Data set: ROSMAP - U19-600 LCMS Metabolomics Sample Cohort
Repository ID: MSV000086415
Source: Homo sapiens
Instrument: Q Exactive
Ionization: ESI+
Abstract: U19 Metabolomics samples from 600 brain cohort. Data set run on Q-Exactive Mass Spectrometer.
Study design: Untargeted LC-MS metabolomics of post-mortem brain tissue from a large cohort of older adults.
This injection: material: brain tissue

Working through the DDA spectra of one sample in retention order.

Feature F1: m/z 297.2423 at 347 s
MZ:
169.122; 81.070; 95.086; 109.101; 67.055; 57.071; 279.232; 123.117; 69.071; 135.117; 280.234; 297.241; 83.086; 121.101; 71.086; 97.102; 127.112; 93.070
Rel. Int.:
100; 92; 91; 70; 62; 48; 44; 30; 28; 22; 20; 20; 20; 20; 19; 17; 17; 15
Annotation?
Ion formula C18H33O3+; adduct and structure open.
Annotated peaks: 57.071 C4H9+; 67.055 C5H7+; 69.071 C5H9+; 71.086 C5H11+; 81.070 C6H9+; 83.086 C6H11+; 93.070 C7H9+; 95.086 C7H11+; 97.102 C7H13+; 109.101 C8H13+; 121.101 C9H13+; 123.117 C9H15+; 127.112 C8H15O+; 135.117 C10H15+; 169.122 C10H17O2+; 279.232 C18H31O2+; 297.241 C18H33O3+ (precursor)

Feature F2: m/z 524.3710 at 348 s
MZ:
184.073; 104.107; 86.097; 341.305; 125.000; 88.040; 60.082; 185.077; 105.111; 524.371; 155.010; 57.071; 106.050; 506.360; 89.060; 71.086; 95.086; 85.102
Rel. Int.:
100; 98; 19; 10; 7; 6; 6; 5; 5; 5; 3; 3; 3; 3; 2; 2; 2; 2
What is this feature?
LPC 18:0, C26H54NO7P, [M+H]+; lysophosphatidylcholine by its class-specific fragments.
Annotated peaks: 60.082 C3H10N+; 86.097 C5H12N+; 88.040 C3H6NO2+; 104.107 C5H14NO+; 125.000 C2H6O4P+; 184.073 C5H15NO4P+; 341.305 C21H41O3+; 524.371 C26H55NO7P+ (precursor)

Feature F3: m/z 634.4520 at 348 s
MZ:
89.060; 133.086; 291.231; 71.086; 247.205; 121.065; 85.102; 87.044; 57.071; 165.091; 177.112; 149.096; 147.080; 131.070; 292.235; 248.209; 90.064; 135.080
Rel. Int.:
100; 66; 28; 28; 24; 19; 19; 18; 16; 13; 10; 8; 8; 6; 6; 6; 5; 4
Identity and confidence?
Level 2: Nonoxynol-9 | C33H60O10 | [M+NH4]+ | CCCCCCCCCc1ccc(OCCOCCOCCOCCOCCOCCOCCOCCOCCO)cc1.
Annotated peaks: 57.071 C4H9+; 71.086 C5H11+; 85.102 C6H13+; 87.044 C4H7O2+; 89.060 C4H9O2+; 121.065 C8H9O+; 131.070 C6H11O3+; 133.086 C6H13O3+; 135.080 C9H11O+; 147.080 C10H11O+; 149.096 C10H13O+; 165.091 C10H13O2+; 177.112 C8H17O4+; 247.205 C17H27O+

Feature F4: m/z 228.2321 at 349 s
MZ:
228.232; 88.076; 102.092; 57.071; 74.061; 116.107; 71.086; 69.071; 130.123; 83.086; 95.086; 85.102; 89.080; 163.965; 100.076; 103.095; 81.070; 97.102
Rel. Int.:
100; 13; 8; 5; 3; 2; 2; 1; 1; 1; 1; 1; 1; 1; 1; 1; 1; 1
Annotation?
[M+H]+ of C14H29NO: Tetradecanamide, CCCCCCCCCCCCCC(N)=O, or an isomer much like it.
Possible structures for C14H29NO [M+H]+ (probability): Tetradecanamide, CCCCCCCCCCCCCC(N)=O: 0.93; not listed: 0.07
Annotated peaks: 57.071 C4H9+; 69.071 C5H9+; 71.086 C5H11+; 74.061 C3H8NO+; 81.070 C6H9+; 83.086 C6H11+; 85.102 C6H13+; 88.076 C4H10NO+; 95.086 C7H11+; 97.102 C7H13+; 100.076 C5H10NO+; 102.092 C5H12NO+; 116.107 C6H14NO+; 130.123 C7H16NO+; 228.232 C14H30NO+ (precursor)

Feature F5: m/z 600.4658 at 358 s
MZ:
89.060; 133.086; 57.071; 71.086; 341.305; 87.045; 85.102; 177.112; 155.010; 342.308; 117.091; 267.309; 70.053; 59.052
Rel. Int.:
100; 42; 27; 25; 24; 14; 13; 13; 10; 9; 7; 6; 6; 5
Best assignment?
[M+NH4]+ of C30H62O10: Polidocanol, CCCCCCCCCCCCOCCOCCOCCOCCOCCOCCOCCOCCOCCO, or an isomer much like it. Class: Organooxygen compounds.
Possible structures for C30H62O10 [M+NH4]+ (probability): Polidocanol, CCCCCCCCCCCCOCCOCCOCCOCCOCCOCCOCCOCCOCCO: 0.92; not listed: 0.08
Annotated peaks: 57.071 C4H9+; 71.086 C5H11+; 85.102 C6H13+; 87.045 C4H7O2+; 89.060 C4H9O2+; 117.091 C6H13O2+; 133.086 C6H13O3+; 177.112 C8H17O4+

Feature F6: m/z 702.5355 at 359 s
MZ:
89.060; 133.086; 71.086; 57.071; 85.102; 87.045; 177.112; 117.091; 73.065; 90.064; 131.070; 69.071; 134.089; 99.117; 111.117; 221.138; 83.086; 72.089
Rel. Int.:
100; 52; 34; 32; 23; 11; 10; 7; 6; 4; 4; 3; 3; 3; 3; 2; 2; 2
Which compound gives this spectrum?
Ion C35H76NO12+, likely [M+NH4]+ of C35H72O12; structure open. Class: Organooxygen compounds.
Possible structures for C35H72O12 [M+NH4]+ (probability): CCCCCCCCCCCCCOCCOCCOCCOCCOCCOCCOCCOCCOCCOCCOCCO: 0.30; CC(C)CCCCCCCCCCOCCOCCOCCOCCOCCOCCOCCOCCOCCOCCOCCO: 0.08; not listed: 0.62
Annotated peaks: 57.071 C4H9+; 71.086 C5H11+; 73.065 C4H9O+; 85.102 C6H13+; 87.045 C4H7O2+; 89.060 C4H9O2+; 117.091 C6H13O2+; 133.086 C6H13O3+; 177.112 C8H17O4+

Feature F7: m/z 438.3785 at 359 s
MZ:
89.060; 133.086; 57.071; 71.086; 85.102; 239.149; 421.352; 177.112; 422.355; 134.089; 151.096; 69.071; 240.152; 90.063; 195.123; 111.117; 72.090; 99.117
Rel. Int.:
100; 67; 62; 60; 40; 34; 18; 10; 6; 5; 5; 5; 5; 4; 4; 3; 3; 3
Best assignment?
Ion C23H52NO6+, likely [M+NH4]+ of C23H48O6; structure open. Class: Organooxygen compounds.
Possible structures for C23H48O6 [M+NH4]+ (probability): 2-[2-[2-[2-(2-tridecoxyethoxy)ethoxy]ethoxy]ethoxy]ethanol, CCCCCCCCCCCCCOCCOCCOCCOCCOCCO: 0.30; not listed: 0.70
Annotated peaks: 57.071 C4H9+; 69.071 C5H9+; 71.086 C5H11+; 85.102 C6H13+; 151.096 C6H15O4+; 239.149 C10H23O6+

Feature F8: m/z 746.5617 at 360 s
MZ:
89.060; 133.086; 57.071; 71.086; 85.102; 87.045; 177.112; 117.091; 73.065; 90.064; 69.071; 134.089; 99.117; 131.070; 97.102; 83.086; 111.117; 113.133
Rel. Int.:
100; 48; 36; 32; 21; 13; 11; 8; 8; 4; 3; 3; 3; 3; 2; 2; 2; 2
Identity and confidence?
Ion C37H80NO13+, likely [M+NH4]+ of C37H76O13; structure open. Class: Organooxygen compounds.
Possible structures for C37H76O13 [M+NH4]+ (probability): CCCCCCCCCCCCCOCCOCCOCCOCCOCCOCCOCCOCCOCCOCCOCCOCCO: 0.30; CC(C)CCCCCCCCCCOCCOCCOCCOCCOCCOCCOCCOCCOCCOCCOCCOCCO: 0.06; not listed: 0.64
Annotated peaks: 57.071 C4H9+; 71.086 C5H11+; 73.065 C4H9O+; 85.102 C6H13+; 87.045 C4H7O2+; 89.060 C4H9O2+; 117.091 C6H13O2+; 133.086 C6H13O3+; 177.112 C8H17O4+

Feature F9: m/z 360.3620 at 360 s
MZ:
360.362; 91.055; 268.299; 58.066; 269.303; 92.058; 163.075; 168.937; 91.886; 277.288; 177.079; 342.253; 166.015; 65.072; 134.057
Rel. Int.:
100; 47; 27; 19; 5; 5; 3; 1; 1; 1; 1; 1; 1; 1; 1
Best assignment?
[M]+ of C25H46N: Cetalkonium, CCCCCCCCCCCCCCCC[N+](C)(C)Cc1ccccc1, or an isomer much like it. Class: Benzene and substituted derivatives.
Possible structures for C25H46N [M]+ (probability): Cetalkonium, CCCCCCCCCCCCCCCC[N+](C)(C)Cc1ccccc1: 0.98; not listed: 0.02
Annotated peaks: 58.066 C3H8N+; 91.055 C7H7+; 268.299 C18H38N+; 360.362 C25H46N+ (precursor)

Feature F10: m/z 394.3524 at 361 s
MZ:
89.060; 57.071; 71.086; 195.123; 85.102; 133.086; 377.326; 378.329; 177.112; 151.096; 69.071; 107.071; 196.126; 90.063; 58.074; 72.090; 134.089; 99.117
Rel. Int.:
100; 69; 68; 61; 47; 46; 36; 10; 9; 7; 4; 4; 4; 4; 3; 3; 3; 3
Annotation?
Ion C21H48NO5+, likely [M+NH4]+ of C21H44O5; structure open. Class: Organooxygen compounds.
Possible structures for C21H44O5 [M+NH4]+ (probability): 2-[2-[2-(2-tridecoxyethoxy)ethoxy]ethoxy]ethanol, CCCCCCCCCCCCCOCCOCCOCCOCCO: 0.30; 2-[2-[2-[2-(11-methyldodecoxy)ethoxy]ethoxy]ethoxy]ethanol, CC(C)CCCCCCCCCCOCCOCCOCCOCCO: 0.05; not listed: 0.65
Annotated peaks: 57.071 C4H9+; 69.071 C5H9+; 71.086 C5H11+; 85.102 C6H13+; 107.071 C4H11O3+; 151.096 C6H15O4+; 195.123 C8H19O5+; 377.326 C21H45O5+

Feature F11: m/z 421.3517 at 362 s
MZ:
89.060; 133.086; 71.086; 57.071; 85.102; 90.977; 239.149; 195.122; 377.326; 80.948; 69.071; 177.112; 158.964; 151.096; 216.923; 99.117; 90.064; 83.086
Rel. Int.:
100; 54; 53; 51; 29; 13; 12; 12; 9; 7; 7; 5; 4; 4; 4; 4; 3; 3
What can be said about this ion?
Ion C23H49O6+, likely [M+H]+ of C23H48O6; structure open. Class: Organooxygen compounds.
Possible structures for C23H48O6 [M+H]+ (probability): 2-[2-[2-[2-(2-tridecoxyethoxy)ethoxy]ethoxy]ethoxy]ethanol, CCCCCCCCCCCCCOCCOCCOCCOCCOCCO: 0.48; not listed: 0.52
Annotated peaks: 57.071 C4H9+; 69.071 C5H9+; 71.086 C5H11+; 85.102 C6H13+; 151.096 C6H15O4+; 195.122 C8H19O5+; 239.149 C10H23O6+

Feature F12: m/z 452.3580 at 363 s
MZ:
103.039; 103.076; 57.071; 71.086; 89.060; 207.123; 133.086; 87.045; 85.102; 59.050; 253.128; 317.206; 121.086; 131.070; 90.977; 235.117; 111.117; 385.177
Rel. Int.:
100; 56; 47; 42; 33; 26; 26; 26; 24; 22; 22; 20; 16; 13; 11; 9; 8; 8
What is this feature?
Ion C23H50NO7+, likely [M+NH4]+ of C23H46O7; structure open.
Possible structures for C23H46O7 [M+NH4]+ (probability): CCCCCCCCCCCCCOCCOCCOCCOCCOCC(=O)O: 0.30; CCCCCCCCCCCCCOC(=O)COCCOCCOCCOCCO: 0.18; not listed: 0.52
Annotated peaks: 57.071 C4H9+; 59.050 C3H7O+; 71.086 C5H11+; 85.102 C6H13+; 87.045 C4H7O2+; 89.060 C4H9O2+; 103.039 C4H7O3+; 103.076 C5H11O2+; 111.117 C8H15+; 121.086 C5H13O3+; 131.070 C6H11O3+; 133.086 C6H13O3+; 207.123 C9H19O5+; 253.128 C10H21O7+

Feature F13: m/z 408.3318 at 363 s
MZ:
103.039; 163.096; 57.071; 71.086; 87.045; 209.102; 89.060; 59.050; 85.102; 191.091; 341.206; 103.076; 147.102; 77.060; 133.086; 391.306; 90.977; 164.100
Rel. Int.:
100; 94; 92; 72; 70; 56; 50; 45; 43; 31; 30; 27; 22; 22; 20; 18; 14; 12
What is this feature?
Ion C21H46NO6+, likely [M+NH4]+ of C21H42O6; structure open.
Possible structures for C21H42O6 [M+NH4]+ (probability): 2-[2-[2-(2-tridecoxyethoxy)ethoxy]ethoxy]acetic acid, CCCCCCCCCCCCCOCCOCCOCCOCC(=O)O: 0.30; not listed: 0.70
Annotated peaks: 57.071 C4H9+; 59.050 C3H7O+; 71.086 C5H11+; 77.060 C3H9O2+; 85.102 C6H13+; 87.045 C4H7O2+; 103.039 C4H7O3+; 103.076 C5H11O2+; 147.102 C7H15O3+; 163.096 C7H15O4+; 191.091 C8H15O5+; 209.102 C8H17O6+; 391.306 C21H43O6+

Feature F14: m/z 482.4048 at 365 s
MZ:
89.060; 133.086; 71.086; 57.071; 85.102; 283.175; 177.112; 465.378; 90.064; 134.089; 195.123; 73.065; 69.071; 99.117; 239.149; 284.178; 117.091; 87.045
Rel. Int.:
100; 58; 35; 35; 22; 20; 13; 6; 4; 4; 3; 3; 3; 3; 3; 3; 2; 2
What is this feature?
Ion C25H56NO7+, likely [M+NH4]+ of C25H52O7; structure open.
Possible structures for C25H52O7 [M+NH4]+ (probability): CCCCCCCCCCCCCOCCOCCOCCOCCOCCOCCO: 0.30; CC(C)CCCCCCCCCCOCCOCCOCCOCCOCCOCCO: 0.11; not listed: 0.59
Annotated peaks: 57.071 C4H9+; 71.086 C5H11+; 85.102 C6H13+; 283.175 C12H27O7+

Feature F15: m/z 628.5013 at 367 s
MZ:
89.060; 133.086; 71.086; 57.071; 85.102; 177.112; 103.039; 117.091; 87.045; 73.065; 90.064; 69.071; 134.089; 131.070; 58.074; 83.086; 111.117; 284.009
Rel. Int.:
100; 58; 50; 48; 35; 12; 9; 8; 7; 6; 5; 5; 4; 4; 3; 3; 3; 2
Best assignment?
Ion C32H70NO10+, likely [M+NH4]+ of C32H66O10; structure open. Class: Organooxygen compounds.
Possible structures for C32H66O10 [M+NH4]+ (probability): CCCCCCCCCCCCCCOCCOCCOCCOCCOCCOCCOCCOCCOCCO: 0.50; not listed: 0.50
Annotated peaks: 57.071 C4H9+; 69.071 C5H9+; 71.086 C5H11+; 73.065 C4H9O+; 85.102 C6H13+; 87.045 C4H7O2+; 89.060 C4H9O2+; 103.039 C4H7O3+; 117.091 C6H13O2+; 133.086 C6H13O3+; 177.112 C8H17O4+

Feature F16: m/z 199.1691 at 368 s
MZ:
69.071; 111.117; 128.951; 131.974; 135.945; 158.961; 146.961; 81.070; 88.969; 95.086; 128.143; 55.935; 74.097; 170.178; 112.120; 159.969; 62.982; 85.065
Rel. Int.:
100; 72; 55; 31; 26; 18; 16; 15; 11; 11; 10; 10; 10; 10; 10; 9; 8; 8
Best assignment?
Ion C12H23O2+, likely [M+H]+ of C12H22O2; structure open.
Annotated peaks: 69.071 C5H9+; 81.070 C6H9+; 85.065 C5H9O+; 95.086 C7H11+; 111.117 C8H15+

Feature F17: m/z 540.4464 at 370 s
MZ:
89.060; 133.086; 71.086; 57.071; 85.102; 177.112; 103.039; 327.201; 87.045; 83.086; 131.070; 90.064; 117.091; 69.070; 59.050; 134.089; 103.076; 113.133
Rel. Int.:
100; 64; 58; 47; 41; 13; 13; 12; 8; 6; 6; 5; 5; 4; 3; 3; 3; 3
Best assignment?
Ion C28H62NO8+, likely [M+NH4]+ of C28H58O8; structure open. Class: Organooxygen compounds.
Possible structures for C28H58O8 [M+NH4]+ (probability): CCCCCCCCCCCCCCOCCOCCOCCOCCOCCOCCOCCO: 0.48; not listed: 0.52
Annotated peaks: 57.071 C4H9+; 69.070 C5H9+; 71.086 C5H11+; 83.086 C6H11+; 85.102 C6H13+; 87.045 C4H7O2+; 103.039 C4H7O3+; 117.091 C6H13O2+; 131.070 C6H11O3+; 327.201 C14H31O8+

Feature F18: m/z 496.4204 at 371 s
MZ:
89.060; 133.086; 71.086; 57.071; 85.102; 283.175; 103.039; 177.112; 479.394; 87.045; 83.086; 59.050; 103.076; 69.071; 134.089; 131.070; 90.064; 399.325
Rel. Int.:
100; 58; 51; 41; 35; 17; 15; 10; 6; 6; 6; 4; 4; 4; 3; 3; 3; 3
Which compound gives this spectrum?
Ion C26H58NO7+, likely [M+NH4]+ of C26H54O7; structure open. Class: Organooxygen compounds.
Possible structures for C26H54O7 [M+NH4]+ (probability): 3,6,9,12,15,18-Hexaoxadotriacontan-1-ol, CCCCCCCCCCCCCCOCCOCCOCCOCCOCCOCCO: 0.48; not listed: 0.52
Annotated peaks: 57.071 C4H9+; 59.050 C3H7O+; 71.086 C5H11+; 83.086 C6H11+; 85.102 C6H13+; 87.045 C4H7O2+; 103.039 C4H7O3+; 103.076 C5H11O2+; 479.394 C26H55O7+

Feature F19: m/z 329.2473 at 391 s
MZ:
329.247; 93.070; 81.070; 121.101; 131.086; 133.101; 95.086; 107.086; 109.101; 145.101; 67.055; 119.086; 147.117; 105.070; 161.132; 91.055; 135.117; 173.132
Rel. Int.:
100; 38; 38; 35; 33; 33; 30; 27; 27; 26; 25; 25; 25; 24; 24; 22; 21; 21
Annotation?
Ion formula C22H33O2+; adduct and structure open. Class: Fatty Acyls.
Annotated peaks: 67.055 C5H7+; 81.070 C6H9+; 91.055 C7H7+; 93.070 C7H9+; 95.086 C7H11+; 105.070 C8H9+; 107.086 C8H11+; 109.101 C8H13+; 119.086 C9H11+; 121.101 C9H13+; 131.086 C10H11+; 133.101 C10H13+; 135.117 C10H15+; 145.101 C11H13+; 147.117 C11H15+; 161.132 C12H17+; 173.132 C13H17+; 329.247 C22H33O2+ (precursor)

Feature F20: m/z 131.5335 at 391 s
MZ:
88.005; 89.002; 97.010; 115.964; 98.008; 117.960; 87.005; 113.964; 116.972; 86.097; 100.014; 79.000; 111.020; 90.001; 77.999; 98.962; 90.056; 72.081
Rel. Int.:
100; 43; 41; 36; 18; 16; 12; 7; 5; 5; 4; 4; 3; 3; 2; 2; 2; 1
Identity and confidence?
No annotation.

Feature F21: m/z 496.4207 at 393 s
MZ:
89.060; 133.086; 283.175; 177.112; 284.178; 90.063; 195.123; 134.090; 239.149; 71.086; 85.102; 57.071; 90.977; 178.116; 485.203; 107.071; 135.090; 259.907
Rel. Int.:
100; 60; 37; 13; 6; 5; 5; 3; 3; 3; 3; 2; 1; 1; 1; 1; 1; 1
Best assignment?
Ion C26H58NO7+, likely [M+NH4]+ of C26H54O7; structure open. Class: Organooxygen compounds.
Possible structures for C26H54O7 [M+NH4]+ (probability): 3,6,9,12,15,18-Hexaoxadotriacontan-1-ol, CCCCCCCCCCCCCCOCCOCCOCCOCCOCCOCCO: 0.30; CCCCCCCCCCCCC(C)OCCOCCOCCOCCOCCOCCO (in silico): 0.07; not listed: 0.63
Annotated peaks: 195.123 C8H19O5+; 283.175 C12H27O7+

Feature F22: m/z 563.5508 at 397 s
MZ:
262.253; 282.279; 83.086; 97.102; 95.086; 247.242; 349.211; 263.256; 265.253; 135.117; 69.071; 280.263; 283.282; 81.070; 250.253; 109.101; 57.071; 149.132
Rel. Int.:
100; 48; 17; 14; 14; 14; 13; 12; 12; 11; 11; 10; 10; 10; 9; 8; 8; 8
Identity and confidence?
Tentative composition C36H71N2O2+.
Annotated peaks: 57.071 C4H9+; 69.071 C5H9+; 81.070 C6H9+; 83.086 C6H11+; 95.086 C7H11+; 97.102 C7H13+; 109.101 C8H13+; 135.117 C10H15+; 149.132 C11H17+; 247.242 C18H31+; 250.253 C17H32N+; 262.253 C18H32N+; 265.253 C18H33O+; 280.263 C18H34NO+; 282.279 C18H36NO+

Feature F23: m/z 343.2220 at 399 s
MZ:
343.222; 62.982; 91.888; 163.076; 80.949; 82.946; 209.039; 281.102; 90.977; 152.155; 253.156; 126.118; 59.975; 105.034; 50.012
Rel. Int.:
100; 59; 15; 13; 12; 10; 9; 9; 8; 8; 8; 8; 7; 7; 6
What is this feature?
Unassigned.

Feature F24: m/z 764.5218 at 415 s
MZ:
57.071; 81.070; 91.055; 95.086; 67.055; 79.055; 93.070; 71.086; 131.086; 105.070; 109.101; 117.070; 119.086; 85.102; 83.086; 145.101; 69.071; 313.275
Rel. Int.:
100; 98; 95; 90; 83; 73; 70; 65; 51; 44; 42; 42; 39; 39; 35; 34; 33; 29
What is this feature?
Ion formula C43H75NO8P+; adduct and structure open. Class: Glycerophospholipids.
Annotated peaks: 57.071 C4H9+; 67.055 C5H7+; 69.071 C5H9+; 71.086 C5H11+; 79.055 C6H7+; 81.070 C6H9+; 83.086 C6H11+; 85.102 C6H13+; 91.055 C7H7+; 93.070 C7H9+; 95.086 C7H11+; 105.070 C8H9+; 109.101 C8H13+; 117.070 C9H9+; 119.086 C9H11+; 131.086 C10H11+; 145.101 C11H13+; 313.275 C19H37O3+

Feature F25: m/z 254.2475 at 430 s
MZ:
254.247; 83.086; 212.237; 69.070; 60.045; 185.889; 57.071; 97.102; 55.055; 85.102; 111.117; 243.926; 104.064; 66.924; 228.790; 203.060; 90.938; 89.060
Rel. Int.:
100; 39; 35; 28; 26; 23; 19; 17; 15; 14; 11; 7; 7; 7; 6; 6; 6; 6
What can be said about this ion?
Ion formula C16H32NO+; adduct and structure open.
Possible structures (probability): N-[(Z)-tetradec-9-enyl]acetamide, CCCCC=CCCCCCCCCNC(C)=O as [M+H]+: 0.18; N-(3-hydroxytetradecan-2-yl)acetamide, CCCCCCCCCCCC(O)C(C)NC(C)=O as [M+H-H2O]+: 0.11; not listed: 0.71
Annotated peaks: 55.055 C4H7+; 57.071 C4H9+; 60.045 C2H6NO+; 69.070 C5H9+; 83.086 C6H11+; 85.102 C6H13+; 97.102 C7H13+; 111.117 C8H15+; 212.237 C14H30N+; 254.247 C16H32NO+ (precursor)

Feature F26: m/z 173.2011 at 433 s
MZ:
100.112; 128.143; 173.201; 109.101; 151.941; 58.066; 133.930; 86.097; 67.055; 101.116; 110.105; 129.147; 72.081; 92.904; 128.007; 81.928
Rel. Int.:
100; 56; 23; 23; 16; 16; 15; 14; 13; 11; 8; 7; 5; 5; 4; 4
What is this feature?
Ion C10H25N2+, likely [M+H]+ of C10H24N2; structure open. Class: Organonitrogen compounds.
Annotated peaks: 58.066 C3H8N+; 67.055 C5H7+; 72.081 C4H10N+; 86.097 C5H12N+; 100.112 C6H14N+; 128.143 C8H18N+; 173.201 C10H25N2+ (precursor)

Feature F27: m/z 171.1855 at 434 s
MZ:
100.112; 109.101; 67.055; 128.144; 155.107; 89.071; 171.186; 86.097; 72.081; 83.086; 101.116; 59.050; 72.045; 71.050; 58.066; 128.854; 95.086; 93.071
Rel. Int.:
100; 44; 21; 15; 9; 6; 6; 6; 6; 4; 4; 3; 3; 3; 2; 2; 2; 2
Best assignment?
Ion C10H23N2+, likely [M+H]+ of C10H22N2; structure open.
Annotated peaks: 67.055 C5H7+; 72.081 C4H10N+; 83.086 C6H11+; 86.097 C5H12N+; 100.112 C6H14N+; 128.144 C8H18N+; 171.186 C10H23N2+ (precursor)

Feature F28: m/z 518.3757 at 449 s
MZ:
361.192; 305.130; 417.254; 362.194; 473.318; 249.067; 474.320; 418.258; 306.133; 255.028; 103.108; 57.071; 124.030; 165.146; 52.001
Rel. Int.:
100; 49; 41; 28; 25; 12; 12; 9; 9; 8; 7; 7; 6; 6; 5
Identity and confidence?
Not annotated.

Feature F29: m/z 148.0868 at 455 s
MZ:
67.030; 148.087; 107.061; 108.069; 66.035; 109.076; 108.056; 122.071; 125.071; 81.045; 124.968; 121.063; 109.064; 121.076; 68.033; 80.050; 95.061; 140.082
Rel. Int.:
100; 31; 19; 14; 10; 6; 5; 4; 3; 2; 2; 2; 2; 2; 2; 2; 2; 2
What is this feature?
Ion formula C8H10N3+; adduct and structure open.
Possible structures for C8H9N3 [M+H]+ (probability): 5,7-dimethylimidazo[1,2-a]pyrimidine, Cc1cc(C)n2ccnc2n1: 0.19; not listed: 0.81
Annotated peaks: 66.035 C4H4N+; 67.030 C3H3N2+; 107.061 C6H7N2+; 108.056 C5H6N3+; 108.069 C6H8N2+•; 109.076 C6H9N2+; 148.087 C8H10N3+ (precursor)
